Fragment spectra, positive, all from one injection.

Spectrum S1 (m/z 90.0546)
44.049, 100.0 = C2H6N+ loss of CH2O2
72.081, 36.3
73.084, 42.9
Annotation: Ion C3H8NO2+, likely [M+H]+ of C3H7NO2; structure open. Class: Carboxylic acids and derivatives. RT = 878 s Energy setting: 50.
Candidates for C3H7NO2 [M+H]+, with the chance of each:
- 30% Alanine, CC(N)C(=O)O
- 6% Sarcosine, CNCC(=O)O
- 64% something else

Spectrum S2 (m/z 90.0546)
44.049, 100.0 = C2H6N+ loss of CH2O2
66.920, 7.8
72.081, 36.2
73.078, 8.5
73.084, 39.7
90.055, 10.1 = precursor
Annotation: Ion C3H8NO2+, likely [M+H]+ of C3H7NO2; structure open. Class: Carboxylic acids and derivatives. RT = 873 s Energy setting: 50.
Candidates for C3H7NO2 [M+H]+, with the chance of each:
- 30% Alanine, CC(N)C(=O)O
- 6% Sarcosine, CNCC(=O)O
- 64% something else

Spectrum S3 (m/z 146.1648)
58.065, 11.4 = C3H8N+ loss of C4H12N2
72.081, 100.0 = C4H10N+ (piece *CCCCN)
75.092, 5.1 = C3H11N2+ loss of C4H9N
84.081, 7.6
112.112, 19.5
129.139, 11.0 = C7H17N2+ loss of NH3
146.165, 14.9 = precursor
Annotation: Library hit: spermidine; C7H19N3; [M+H]+; NCCCCNCCCN. Belongs to Organic nitrogen compounds / Organonitrogen compounds. RT = 869 s Energy setting: 50.

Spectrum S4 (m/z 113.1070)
44.049, 3.5 = C2H6N+ loss of C4H7N
70.065, 23.4 = C4H8N+ loss of C2H5N
96.081, 26.6 = C6H10N+ loss of NH3
99.116, 3.5
113.107, 100.0 = precursor
Annotation: Composition C6H13N2+; not identified further. RT = 876 s Energy setting: 50.
Candidates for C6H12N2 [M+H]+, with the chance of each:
- 6% 2,4,5-trimethyl-2,3-dihydro-1H-imidazole, CC1=C(C)NC(C)N1
- 6% 5,6-dimethyl-1,2,3,6-tetrahydropyrazine, CC1=NCCNC1C
- 6% 1,2,3,6,7,8-hexahydro-1,4-diazocine, C1=NCCNCCC1
- 3% 1-[(2R)-pyrrolidin-2-yl]ethanimine, CC(=N)C1CCCN1
- 79% something else

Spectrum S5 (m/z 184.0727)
45.033, 5.4 = C2H5O+
60.081, 17.7 = C3H10N+
71.073, 8.5
72.081, 4.8 = C4H10N+
86.096, 83.2 = C5H12N+ loss of H3PO4
98.984, 15.8 = H4O4P+ loss of C5H11N
104.107, 3.7 = C5H14NO+ loss of HPO3
125.000, 66.6 = C2H6O4P+ loss of C3H9N
184.073, 100.0 = precursor
Annotation: Composition C5H15NO4P+; not identified further. RT = 872 s Energy setting: 50.

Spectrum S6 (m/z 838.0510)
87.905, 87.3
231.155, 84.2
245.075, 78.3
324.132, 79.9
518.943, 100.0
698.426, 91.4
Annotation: No annotation. RT = 872 s Energy setting: 50.

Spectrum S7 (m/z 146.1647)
58.065, 9.5 = C3H8N+ loss of C4H12N2
72.081, 100.0 = C4H10N+ (piece *CCCCN)
75.092, 5.0 = C3H11N2+ loss of C4H9N
84.081, 7.0
112.112, 17.5
129.138, 8.1 = C7H17N2+ loss of NH3
146.165, 11.5 = precursor
Annotation: Putatively spermidine (C7H19N3, [M+H]+): C(CCN)NCCCCN Isomers are not excluded. (Organic nitrogen compounds > Organonitrogen compounds). RT = 874 s Energy setting: 50.

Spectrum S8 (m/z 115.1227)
44.049, 8.4 = C2H6N+ loss of C4H9N
55.054, 23.7 = C4H7+ loss of C2H8N2
70.065, 45.8 = C4H8N+ loss of C2H7N
70.908, 5.8
72.081, 100.0 = C4H10N+ loss of C2H5N
87.092, 7.7 = C4H11N2+ loss of C2H4
115.124, 14.9 = precursor
Annotation: Ion C6H15N2+, likely [M+H]+ of C6H14N2; structure open. RT = 870 s Energy setting: 50.
Candidates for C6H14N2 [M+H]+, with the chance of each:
- 5% 2,4,5-trimethylimidazolidine, CC1NC(C)C(C)N1
- 4% 2-methyl-1,3-diazepane, CC1NCCCCN1
- 4% N'-ethenylbutane-1,4-diamine, C=CNCCCCN
- 3% 2-(aziridin-1-yl)-2-methylpropan-1-amine, CC(C)(CN)N1CC1
- 84% something else

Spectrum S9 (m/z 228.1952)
55.054, 51.6 = C4H7+
67.054, 60.9 = C5H7+
81.070, 63.2 = C6H9+
83.086, 41.6 = C6H11+
95.086, 100.0 = C7H11+
125.102, 31.5
133.014, 29.5
Annotation: Composition C13H26NO2+; not identified further. RT = 877 s Energy setting: 50.

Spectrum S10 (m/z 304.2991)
58.065, 37.2 = C3H8N+
91.054, 100.0 = C7H7+
93.100, 3.2
212.237, 21.9 = C14H30N+ loss of C7H8
304.300, 52.5 = precursor
Annotation: [M]+ of C21H38N: Benzododecinium, CCCCCCCCCCCC[N+](C)(C)Cc1ccccc1, or an isomer much like it. Class: Benzene and substituted derivatives. RT = 876 s Energy setting: 50.
Candidates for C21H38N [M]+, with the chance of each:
- 97% Benzododecinium, CCCCCCCCCCCC[N+](C)(C)Cc1ccccc1
- 3% something else

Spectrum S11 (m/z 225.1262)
58.065, 100.0 = C3H8N+
69.033, 32.9 = C4H5O+
109.027, 18.0 = C6H5O2+
126.072, 20.6
168.069, 62.4 = C5H14NO3S+ loss of C3H7N
225.127, 47.2 = precursor
Annotation: Composition C8H21N2O3S+; not identified further. RT = 870 s Energy setting: 50.
Candidates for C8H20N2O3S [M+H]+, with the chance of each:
- 12% 3-[3-aminopropyl(dimethyl)azaniumyl]propane-1-sulfonate, C[N+](C)(CCCN)CCCS(=O)(=O)[O-]
- 88% something else

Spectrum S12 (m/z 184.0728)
45.033, 6.0 = C2H5O+
55.000, 2.5
60.081, 17.3 = C3H10N+
71.073, 8.0
72.080, 4.5 = C4H10N+
86.096, 80.7 = C5H12N+ loss of H3PO4
98.984, 16.7 = H4O4P+ loss of C5H11N
104.107, 2.9
125.000, 68.8 = C2H6O4P+ loss of C3H9N
184.073, 100.0 = precursor
Annotation: Composition C5H15NO4P+; not identified further. RT = 877 s Energy setting: 50.

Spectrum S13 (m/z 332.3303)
58.065, 42.1 = C3H8N+
91.054, 100.0 = C7H7+
240.268, 23.6 = C16H34N+ loss of C7H8
332.330, 54.6 = precursor
Annotation: Composition C23H42N+; not identified further. Class: Benzene and substituted derivatives. RT = 875 s Energy setting: 50.

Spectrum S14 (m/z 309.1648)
59.049, 6.0
67.055, 4.1 = C5H7+
81.033, 7.9 = C5H5O+
82.065, 11.0 = C5H8N+
84.081, 100.0 = C5H10N+
96.044, 6.1 = C5H6NO+
110.060, 6.0 = C6H8NO+
128.070, 31.0 = C6H10NO2+
130.086, 19.2 = C6H12NO2+
186.958, 4.1
225.123, 29.1 = C11H17N2O3+ loss of CH8O4
273.144, 15.1 = C12H21N2O5+ loss of 2 H2O
309.169, 5.0 = precursor
Annotation: Level 3: C12H24N2O7 | [M+H]+ | fructosyl-lysine or isomer | NC(CCCCNCC(=O)C(O)C(O)C(O)CO)C(=O)O. Compound class: Organic acids and derivatives / Carboxylic acids and derivatives. RT = 873 s Energy setting: 50.

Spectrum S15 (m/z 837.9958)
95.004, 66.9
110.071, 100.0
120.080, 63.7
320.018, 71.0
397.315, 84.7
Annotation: No annotation. RT = 875 s Energy setting: 50.

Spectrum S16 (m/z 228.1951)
53.905, 38.3
55.054, 76.2 = C4H7+
67.054, 83.6 = C5H7+
68.969, 44.4
72.965, 43.8
93.070, 41.4 = C7H9+
95.085, 100.0 = C7H11+
109.101, 57.1 = C8H13+
Annotation: Composition C13H26NO2+; not identified further. RT = 872 s Energy setting: 50.

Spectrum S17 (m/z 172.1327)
67.054, 100.0 = C5H7+
86.865, 35.3
107.975, 43.6
109.101, 87.6 = C8H13+ loss of CH5NO2
126.101, 56.7
Annotation: Composition C9H18NO2+; not identified further. RT = 873 s Energy setting: 50.

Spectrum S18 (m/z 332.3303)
58.065, 39.0 = C3H8N+
91.054, 100.0 = C7H7+
240.269, 24.6 = C16H34N+ loss of C7H8
332.331, 53.8 = precursor
Annotation: Composition C23H42N+; not identified further. Class: Benzene and substituted derivatives. RT = 870 s Energy setting: 50.

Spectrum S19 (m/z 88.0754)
43.018, 40.4 = C2H3O+ loss of C2H7N
43.964, 9.3
49.986, 11.7
70.065, 65.6 = C4H8N+ loss of H2O
88.076, 100.0 = precursor
Annotation: Composition C4H10NO+; not identified further. RT = 872 s Energy setting: 50.
Candidates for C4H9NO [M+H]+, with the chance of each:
- 14% 2-(1-Aziridinyl)ethanol, OCCN1CC1
- 86% something else

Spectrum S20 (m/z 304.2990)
58.065, 42.6 = C3H8N+
91.054, 100.0 = C7H7+
158.007, 3.2
212.237, 25.1 = C14H30N+ loss of C7H8
304.299, 60.2 = precursor
Annotation: Composition C21H38N+; not identified further. Class: Benzene and substituted derivatives. RT = 871 s Energy setting: 50.

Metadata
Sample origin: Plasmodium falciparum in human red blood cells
Acquired on: Thermo Orbitrap Exploris 240
Health: infected
Time: 8 h
Material: red blood cells
Strain: PfD7-GFP
Dose: 41 µM
Sample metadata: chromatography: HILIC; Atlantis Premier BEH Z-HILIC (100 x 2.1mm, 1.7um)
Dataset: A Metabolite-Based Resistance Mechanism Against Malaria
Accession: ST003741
